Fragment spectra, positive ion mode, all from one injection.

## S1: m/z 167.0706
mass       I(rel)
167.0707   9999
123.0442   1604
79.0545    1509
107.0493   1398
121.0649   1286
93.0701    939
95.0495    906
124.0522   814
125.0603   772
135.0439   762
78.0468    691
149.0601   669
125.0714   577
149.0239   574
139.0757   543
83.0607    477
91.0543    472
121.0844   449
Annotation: Ion formula C9H11O3+; adduct and structure open. Observed at 7.2 min.
Fragment ions: 78.0468 C6H6+•; 79.0545 C6H7+ (loss of C3H4O3); 91.0543 C7H7+ (loss of C2H4O3); 93.0701 C7H9+ (loss of C2H2O3); 95.0495 C6H7O+ (loss of C3H4O2); 107.0493 C7H7O+ (loss of C2H4O2); 121.0649 C8H9O+ (loss of CH2O2); 123.0442 C7H7O2+ (loss of C2H4O); 124.0522 C7H8O2+•; 125.0603 C7H9O2+ (loss of C2H2O); 135.0439 C8H7O2+ (loss of CH4O); 139.0757 C8H11O2+ (loss of CO); 149.0601 C9H9O2+ (loss of H2O); 167.0707 C9H11O3+ (precursor)

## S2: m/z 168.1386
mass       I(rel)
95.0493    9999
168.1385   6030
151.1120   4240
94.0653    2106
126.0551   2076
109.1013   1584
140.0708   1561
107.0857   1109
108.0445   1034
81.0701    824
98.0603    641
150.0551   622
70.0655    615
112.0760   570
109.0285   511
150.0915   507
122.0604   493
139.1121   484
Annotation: Ion formula C10H18NO+; adduct and structure open. Observed at 7.3 min.
Fragment ions: 70.0655 C4H8N+ (loss of C6H10O); 81.0701 C6H9+ (loss of C4H9NO); 94.0653 C6H8N+ (loss of C4H10O); 95.0493 C6H7O+ (loss of C4H11N); 98.0603 C5H8NO+ (loss of C5H10); 107.0857 C8H11+ (loss of C2H7NO); 109.1013 C8H13+ (loss of C2H5NO); 112.0760 C6H10NO+ (loss of C4H8); 139.1121 C9H15O+ (loss of CH3N); 151.1120 C10H15O+ (loss of NH3); 168.1385 C10H18NO+ (precursor)

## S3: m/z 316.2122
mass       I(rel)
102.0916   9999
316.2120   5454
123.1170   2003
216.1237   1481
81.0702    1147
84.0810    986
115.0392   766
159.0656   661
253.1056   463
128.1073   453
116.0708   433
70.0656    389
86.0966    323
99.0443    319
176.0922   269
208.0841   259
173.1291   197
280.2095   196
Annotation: C16H30NO5+; most likely C16H29NO5 as [M+H]+. No structure assigned. Class: Fatty Acyls. Observed at 7.5 min.
Fragment ions: 81.0702 C6H9+; 84.0810 C5H10N+; 102.0916 C5H12NO+; 115.0392 C5H7O3+; 116.0708 C5H10NO2+; 123.1170 C9H15+ (loss of C7H15NO5); 128.1073 C7H14NO+ (loss of C9H16O4); 159.0656 C7H11O4+ (loss of C9H19NO); 216.1237 C10H18NO4+ (loss of C6H12O); 316.2120 C16H30NO5+ (precursor)
Chance of each structure for C16H29NO5 [M+H]+: COC(=O)CCC(=O)OCCN1C(C)(C)CC(O)CC1(C)C, p=10%; CC1(C)CC(OC(=O)CCCC(=O)O)CC(C)(C)N1CCO (in silico), p=4%; COC(=O)CCC(=O)OC1CC(C)(C)N(CCO)C(C)(C)C1 (in silico), p=4%; other, p=82%

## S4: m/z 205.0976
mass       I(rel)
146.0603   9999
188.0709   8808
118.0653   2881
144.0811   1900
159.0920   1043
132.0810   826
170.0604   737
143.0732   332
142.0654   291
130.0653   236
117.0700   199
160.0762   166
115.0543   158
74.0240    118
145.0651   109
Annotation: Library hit: Tryptophan; C11H12N2O2; [M+H]+; NC(Cc1c[nH]c2ccccc12)C(=O)O. Alternative with the same formula: O=C(O)CNCc1c[nH]c2ccccc12. Observed at 7.5 min.
Fragment ions: 74.0240 C2H4NO2+ (loss of C9H9N); 115.0543 C9H7+ (loss of C2H6N2O2); 117.0700 C9H9+ (loss of C2H4N2O2); 118.0653 C8H8N+ (loss of C3H5NO2); 130.0653 C9H8N+ (loss of C2H5NO2); 132.0810 C9H10N+ (loss of C2H3NO2); 142.0654 C10H8N+ (loss of CH5NO2); 144.0811 C10H10N+ (loss of CH3NO2); 146.0603 C9H8NO+ (loss of C2H5NO); 159.0920 C10H11N2+ (loss of CH2O2); 160.0762 C10H10NO+ (loss of CH3NO); 170.0604 C11H8NO+ (loss of H2O + NH3); 188.0709 C11H10NO2+ (loss of NH3)

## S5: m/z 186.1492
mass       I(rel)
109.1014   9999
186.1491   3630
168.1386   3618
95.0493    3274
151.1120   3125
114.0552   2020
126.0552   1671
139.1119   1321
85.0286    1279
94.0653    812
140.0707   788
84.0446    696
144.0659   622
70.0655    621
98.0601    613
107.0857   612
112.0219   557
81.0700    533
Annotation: Ion formula C10H20NO2+; adduct and structure open. Observed at 7.4 min.
Fragment ions: 70.0655 C4H8N+ (loss of C6H12O2); 81.0700 C6H9+ (loss of C4H11NO2); 84.0446 C4H6NO+ (loss of C6H14O); 85.0286 C4H5O2+ (loss of C6H15N); 94.0653 C6H8N+ (loss of C4H12O2); 95.0493 C6H7O+ (loss of C4H13NO); 98.0601 C5H8NO+ (loss of C5H12O); 107.0857 C8H11+ (loss of C2H9NO2); 109.1014 C8H13+ (loss of C2H7NO2); 114.0552 C5H8NO2+ (loss of C5H12); 139.1119 C9H15O+ (loss of CH5NO); 151.1120 C10H15O+ (loss of H2O + NH3); 168.1386 C10H18NO+ (loss of H2O); 186.1491 C10H20NO2+ (precursor)

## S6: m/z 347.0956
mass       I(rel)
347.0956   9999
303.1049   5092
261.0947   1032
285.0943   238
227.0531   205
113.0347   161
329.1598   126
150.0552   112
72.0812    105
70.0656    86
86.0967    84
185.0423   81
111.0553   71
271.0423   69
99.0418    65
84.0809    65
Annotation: C12H20NaO10+; most likely C12H20O10 as [M+Na]+. No structure assigned. Observed at 7.3 min.
Fragment ions: 227.0531 C8H12NaO6+ (loss of C4H8O4); 261.0947 C9H18NaO7+ (loss of C3H2O3); 285.0943 C11H18NaO7+ (loss of CH2O3); 303.1049 C11H20NaO8+ (loss of CO2); 347.0956 C12H20NaO10+ (precursor)

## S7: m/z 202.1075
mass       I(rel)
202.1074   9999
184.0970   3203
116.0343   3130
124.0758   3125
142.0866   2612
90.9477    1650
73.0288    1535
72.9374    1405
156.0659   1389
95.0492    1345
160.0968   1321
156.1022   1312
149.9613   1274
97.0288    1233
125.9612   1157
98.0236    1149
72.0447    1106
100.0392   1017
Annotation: Ion formula C9H16NO4+; adduct and structure open. Observed at 6.9 min.
Fragment ions: 72.0447 C3H6NO+ (loss of C6H10O3); 73.0288 C3H5O2+ (loss of C6H11NO2); 95.0492 C6H7O+ (loss of C3H9NO3); 97.0288 C5H5O2+ (loss of C4H11NO2); 98.0236 C4H4NO2+ (loss of C5H12O2); 100.0392 C4H6NO2+ (loss of C5H10O2); 116.0343 C4H6NO3+ (loss of C5H10O); 124.0758 C7H10NO+ (loss of C2H6O3); 142.0866 C7H12NO2+ (loss of C2H4O2); 156.0659 C7H10NO3+ (loss of C2H6O); 156.1022 C8H14NO2+ (loss of CH2O2); 160.0968 C7H14NO3+ (loss of C2H2O); 184.0970 C9H14NO3+ (loss of H2O); 202.1074 C9H16NO4+ (precursor)

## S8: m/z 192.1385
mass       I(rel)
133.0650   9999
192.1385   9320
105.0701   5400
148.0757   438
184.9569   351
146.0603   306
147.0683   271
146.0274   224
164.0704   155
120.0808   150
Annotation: Ion formula C12H18NO+; adduct and structure open. Observed at 7.3 min.
Fragment ions: 105.0701 C8H9+ (loss of C4H9NO); 133.0650 C9H9O+ (loss of C3H9N); 148.0757 C9H10NO+ (loss of C3H8); 192.1385 C12H18NO+ (precursor)
Chance of each structure for C12H18NO [M]+: (4-acetylphenyl)methyl-trimethylazanium, CC(=O)c1ccc(C[N+](C)(C)C)cc1, p=45%; other, p=55%

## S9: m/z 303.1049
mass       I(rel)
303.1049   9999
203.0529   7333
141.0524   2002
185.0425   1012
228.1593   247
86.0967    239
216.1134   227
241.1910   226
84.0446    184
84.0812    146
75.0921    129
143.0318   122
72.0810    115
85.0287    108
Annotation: C11H20NaO8+; most likely C11H20O8 as [M+Na]+. No structure assigned. Observed at 7.3 min.
Fragment ions: 141.0524 C5H10NaO3+ (loss of C6H10O5); 185.0425 C6H10NaO5+ (loss of C5H10O3); 203.0529 C6H12NaO6+ (loss of C5H8O2); 303.1049 C11H20NaO8+ (precursor)

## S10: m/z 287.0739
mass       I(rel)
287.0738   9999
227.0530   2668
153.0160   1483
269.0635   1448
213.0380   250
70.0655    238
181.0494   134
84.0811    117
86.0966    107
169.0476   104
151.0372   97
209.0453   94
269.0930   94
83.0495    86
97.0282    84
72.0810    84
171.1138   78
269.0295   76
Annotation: C10H16NaO8+; most likely C10H16O8 as [M+Na]+. No structure assigned. Observed at 7.3 min.
Fragment ions: 153.0160 C5H6NaO4+ (loss of C5H10O4); 181.0494 C9H9O4+ (loss of CH7NaO4); 213.0380 C7H10NaO6+ (loss of C3H6O2); 227.0530 C8H12NaO6+ (loss of C2H4O2); 269.0635 C10H14NaO7+ (loss of H2O); 287.0738 C10H16NaO8+ (precursor)

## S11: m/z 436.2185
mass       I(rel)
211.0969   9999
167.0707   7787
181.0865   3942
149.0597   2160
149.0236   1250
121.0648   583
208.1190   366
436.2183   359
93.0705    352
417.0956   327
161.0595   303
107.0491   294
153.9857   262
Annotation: Formula only (level 4): C19H30O10, [M+NH4]+. Observed at 7.2 min.
Fragment ions: 121.0648 C8H9O+; 149.0236 C8H5O3+; 149.0597 C9H9O2+; 167.0707 C9H11O3+; 181.0865 C10H13O3+; 211.0969 C11H15O4+; 436.2183 C19H34NO10+ (precursor)

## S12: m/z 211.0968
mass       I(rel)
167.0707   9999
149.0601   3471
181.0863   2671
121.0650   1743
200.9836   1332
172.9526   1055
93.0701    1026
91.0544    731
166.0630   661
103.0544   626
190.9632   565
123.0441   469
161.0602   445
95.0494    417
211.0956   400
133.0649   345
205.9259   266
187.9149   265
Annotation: Ion formula C11H15O4+; adduct and structure open. Observed at 7.2 min.
Fragment ions: 91.0544 C7H7+ (loss of C4H8O4); 93.0701 C7H9+ (loss of C4H6O4); 95.0494 C6H7O+ (loss of C5H8O3); 103.0544 C8H7+ (loss of C3H8O4); 121.0650 C8H9O+ (loss of C3H6O3); 123.0441 C7H7O2+ (loss of C4H8O2); 149.0601 C9H9O2+ (loss of C2H6O2); 161.0602 C10H9O2+ (loss of CH6O2); 167.0707 C9H11O3+ (loss of C2H4O); 181.0863 C10H13O3+ (loss of CH2O); 211.0956 C11H15O4+ (precursor)

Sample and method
Study organism: Solanum lycopersicum
MS platform: Q Exactive
Extract: methanol-water (1:1)
Method: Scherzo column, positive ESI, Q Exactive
Material: soil
Data set: Tomato Endophyte Positive Mode
